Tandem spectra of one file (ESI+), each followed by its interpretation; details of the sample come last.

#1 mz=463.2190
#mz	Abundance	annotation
191.082	46	C10H11N2O2+
244.072	35
307.129	78	C15H19N2O5+
360.119	53	C17H18N3O6+
375.192	418	C20H27N2O5+ loss of C2H4N2O2
378.130	299	C17H20N3O7+ loss of C5H11N
428.181	43	C22H26N3O6+ loss of H2O + NH3
446.192	1000	C22H28N3O7+ loss of NH3
Interpretation: Composition C22H31N4O7+; not identified further. (p = 0.95). tR 337 s.

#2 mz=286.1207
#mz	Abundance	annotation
115.054	35
118.086	49	C5H12NO2+
132.081	35
151.031	62	C9H8Cl+
167.050	704	C9H10ClN+•
168.057	657	C9H11ClN+
183.057	73	C10H12ClO+
191.062	38
208.089	967	C12H15ClN+ loss of C2H6O3
226.100	102	C12H17ClNO+ loss of C2H4O2
240.115	305	C13H19ClNO+ loss of CH2O2
251.128	47
268.110	1000	C14H19ClNO2+ loss of H2O
269.138	33
286.121	471	precursor
Interpretation: C14H21ClNO3+; most likely C14H20ClNO3 as [M+H]+. No structure assigned. (p = 1.00). tR 337 s.

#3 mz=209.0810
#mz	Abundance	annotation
91.054	25	C7H7+
93.070	17	C7H9+
95.049	69	C6H7O+
99.044	25	C5H7O2+
107.086	26	C8H11+
109.065	28	C7H9O+
120.057	30	C8H8O+•
121.101	22
136.052	17	C8H8O2+•
137.060	25	C8H9O2+ loss of C3H4O2
148.052	39	C9H8O2+•
149.060	16	C9H9O2+ loss of C2H4O2
149.096	24
149.133	17
151.075	21	C9H11O2+ loss of C2H2O2
151.112	19
153.055	28	C8H9O3+ loss of C3H4O
153.091	70	C9H13O2+ loss of C2O2
163.112	20
165.055	90	C9H9O3+ loss of C2H4O
166.062	104	C9H10O3+•
167.143	19
176.047	42	C10H8O3+•
181.049	163	C9H9O4+ loss of C2H4
191.106	22
191.143	47
194.057	147	C10H10O4+•
209.081	1000	precursor
Interpretation: Composition C11H13O4+; not identified further. (p = 1.00). tR 338 s.

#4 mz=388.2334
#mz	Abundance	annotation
75.044	46	C3H7O2+
81.070	60	C6H9+
91.054	47	C7H7+
93.070	80	C7H9+
95.049	41	C6H7O+
95.086	72	C7H11+
105.070	83	C8H9+
107.086	420	C8H11+
109.065	104	C7H9O+
113.060	48	C6H9O2+
119.086	96	C9H11+
121.101	123
123.080	100	C8H11O+
131.086	245	C10H11+
135.080	530	C9H11O+
137.096	60	C9H13O+
145.101	167	C11H13+
147.080	46	C10H11O+
147.117	791	C11H15+
149.096	650	C10H13O+
167.107	47	C10H15O2+
171.117	105	C13H15+
189.127	1000	C13H17O+
207.138	237	C13H19O2+
225.148	37
335.148	39
353.159	45
370.169	42
Interpretation: C19H34NO7+; most likely C19H30O7 as [M+NH4]+. No structure assigned. (p = 0.92). tR 339 s.

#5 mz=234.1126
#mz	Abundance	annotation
98.060	550	C5H8NO+
100.076	39
143.085	32
146.096	71	C10H12N+ loss of C3H4O3
160.112	50	C11H14N+ loss of C2H2O3
188.107	1000	C12H14NO+ loss of CH2O2
216.102	50	C13H14NO2+ loss of H2O
234.112	438	precursor
Interpretation: C13H16NO3+; most likely C13H15NO3 as [M+H]+. No structure assigned. (p = 0.87). tR 344 s.
Candidates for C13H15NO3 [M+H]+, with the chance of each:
- 2-(6-oxopiperidin-2-yl)-2-phenylacetic acid, O=C1CCCC(C(C(=O)O)c2ccccc2)N1 (0.23)
- something else (0.77)

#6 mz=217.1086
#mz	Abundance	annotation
103.054	57	C8H7+
133.076	43	C8H9N2+ loss of C3H4N2O
143.086	36
157.101	51
158.060	276	C10H8NO+ loss of CH5N3
159.117	50
171.117	50
172.087	1000	C10H10N3+ loss of CH3NO
175.087	36
175.111	45
190.098	206	C10H12N3O+ loss of HCN
199.074	63
199.111	36
217.109	867	precursor
Interpretation: C11H13N4O+; most likely C11H12N4O as [M+H]+. No structure assigned. (p = 0.79). tR 344 s.

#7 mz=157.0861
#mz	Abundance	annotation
75.044	42	C3H7O2+ loss of C5H6O
79.054	129	C6H7+ loss of C2H6O3
81.070	82	C6H9+ loss of C2H4O3
83.049	792	C5H7O+ loss of C3H6O2
97.065	109	C6H9O+ loss of C2H4O2
99.044	40	C5H7O2+ loss of C3H6O
107.049	227	C7H7O+ loss of CH6O2
111.080	132	C7H11O+ loss of CH2O2
125.060	935	C7H9O2+ loss of CH4O
139.075	483	C8H11O2+ loss of H2O
143.070	104	C7H11O3+ loss of CH2
157.086	1000	precursor
Interpretation: Composition C8H13O3+; not identified further. (p = 1.00). tR 345 s.

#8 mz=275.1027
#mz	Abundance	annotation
158.096	31
186.092	51	C12H12NO+ loss of C2H3NO3
188.070	50	C11H10NO2+ loss of C3H5NO2
189.103	83	C11H13N2O+ loss of C3H2O3
191.045	36
201.102	116	C12H13N2O+ loss of C2H2O3
202.086	47	C12H12NO2+ loss of C2H3NO2
214.086	874	C13H12NO2+ loss of CH3NO2
215.106	30
215.142	33
229.061	44	C12H9N2O3+ loss of C2H6O
229.098	588	C13H13N2O2+ loss of CH2O2
229.121	31
230.117	83
257.092	1000	C14H13N2O3+ loss of H2O
257.117	41
258.113	33
275.103	354	precursor
Interpretation: C14H15N2O4+; most likely C14H14N2O4 as [M+H]+. No structure assigned. (p = 0.77). tR 345 s.

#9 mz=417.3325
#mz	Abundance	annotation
81.070	75	C6H9+
83.049	59	C5H7O+
95.049	51	C6H7O+
95.086	54	C7H11+
107.086	56	C8H11+
109.065	65	C7H9O+
111.044	139	C6H7O2+
119.085	53	C9H11+
123.080	55	C8H11O+
130.065	1000	C9H8N+
147.117	59	C11H15+
149.096	51	C10H13O+
158.060	213	C10H8NO+
182.154	74	C11H20NO+
200.165	70	C11H22NO2+
218.175	126	C11H24NO3+
260.114	52
325.114	63
353.104	55
353.175	54
364.285	126	C22H38NO3+ loss of 2 H2O + NH3
381.312	81	C22H41N2O3+ loss of 2 H2O
382.296	109	C22H40NO4+ loss of H2O + NH3
385.138	83
399.136	78
399.189	96
399.322	187	C22H43N2O4+ loss of H2O
417.332	706	precursor
Interpretation: C22H45N2O5+ fits the precursor and fragments; [M+H]+ of C22H44N2O5. Structure not assigned. tR 346 s.

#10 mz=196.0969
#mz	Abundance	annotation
94.065	130	C6H8N+
120.044	106	C7H6NO+ loss of C3H8O2
122.060	56	C7H8NO+ loss of C3H6O2
122.096	1000	C8H12N+ loss of C2H2O3
136.076	35
150.027	37
150.091	130	C9H12NO+ loss of CH2O2
164.071	65	C9H10NO2+ loss of CH4O
168.102	488	C9H14NO2+ loss of CO
196.097	275	precursor
Interpretation: C10H14NO3+; most likely C10H13NO3 as [M+H]+. No structure assigned. (p = 0.87). tR 350 s.

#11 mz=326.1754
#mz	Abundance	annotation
86.060	44	C4H8NO+
88.039	293	C3H6NO2+
91.054	50	C7H7+
99.044	50	C5H7O2+
102.055	84	C4H8NO2+
114.055	169	C5H8NO2+
117.070	33
129.070	34
140.071	95	C7H10NO2+
167.085	30
245.117	34
262.159	96	C19H20N+ loss of CH2O2 + H2O
263.128	41
280.109	44
291.123	52
291.159	42
308.164	1000	C20H22NO2+ loss of H2O
309.133	49
326.175	419	precursor
Interpretation: C20H24NO3+; most likely C20H23NO3 as [M+H]+. No structure assigned. (p = 0.99). tR 352 s.
Candidates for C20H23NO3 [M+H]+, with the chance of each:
- O=C(O)CN1CCC(C(O)(c2ccccc2)c2ccccc2)CC1 (in silico) (0.17)
- something else (0.83)

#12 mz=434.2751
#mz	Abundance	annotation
81.070	24
83.049	28
93.070	30	C7H9+
95.049	25
95.085	26
97.065	36	C6H9O+
99.044	25
107.086	37	C8H11+
109.065	30	C7H9O+
109.101	26
113.060	24
123.080	27
133.101	22
135.080	30	C9H11O+
135.117	35	C10H15+
144.102	107	C7H14NO2+
145.101	24
236.149	732	C10H22NO5+
353.137	25
371.147	32
399.136	46
399.188	52
416.177	30
416.212	30
416.264	476	C21H38NO7+ loss of H2O
417.146	62
417.204	41
434.276	1000	precursor
Interpretation: Formula C21H39NO8 ([M+H]+), rings plus double bonds: 3. No structure assigned. tR 354 s.

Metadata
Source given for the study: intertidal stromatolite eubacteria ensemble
MS platform: Q Exactive
Material: pool water (dissolved organic matter)
Method: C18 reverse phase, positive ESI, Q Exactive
Site: S8
Setting: stromatolite barrage pool
Extract: methanol (100%)
Dataset: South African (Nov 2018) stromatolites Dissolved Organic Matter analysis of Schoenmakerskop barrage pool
